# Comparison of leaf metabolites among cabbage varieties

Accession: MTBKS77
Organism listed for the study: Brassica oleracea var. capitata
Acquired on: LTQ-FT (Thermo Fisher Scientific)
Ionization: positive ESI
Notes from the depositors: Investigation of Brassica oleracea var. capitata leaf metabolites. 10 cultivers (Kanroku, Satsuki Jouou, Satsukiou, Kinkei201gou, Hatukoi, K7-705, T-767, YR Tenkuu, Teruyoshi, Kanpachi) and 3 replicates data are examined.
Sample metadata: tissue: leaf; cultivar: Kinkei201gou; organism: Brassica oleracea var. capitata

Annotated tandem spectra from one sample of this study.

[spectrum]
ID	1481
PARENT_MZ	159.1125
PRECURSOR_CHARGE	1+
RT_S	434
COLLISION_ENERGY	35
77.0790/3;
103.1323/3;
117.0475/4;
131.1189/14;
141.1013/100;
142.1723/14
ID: Ion C7H15N2O2+, likely [M+H]+ of C7H14N2O2; structure open.

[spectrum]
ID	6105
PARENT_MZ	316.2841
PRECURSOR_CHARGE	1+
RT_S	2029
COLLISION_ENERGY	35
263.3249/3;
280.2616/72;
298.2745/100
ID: The ion is C18H38NO3+.
Chance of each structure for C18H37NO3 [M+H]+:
  Prosopine, CC(O)CCCCCCCCCCC1CCC(O)C(CO)N1: 0.39
  CCCCCCCCCCCCCC(O)CC(=O)NCCO (in silico): 0.03
  none of these: 0.58
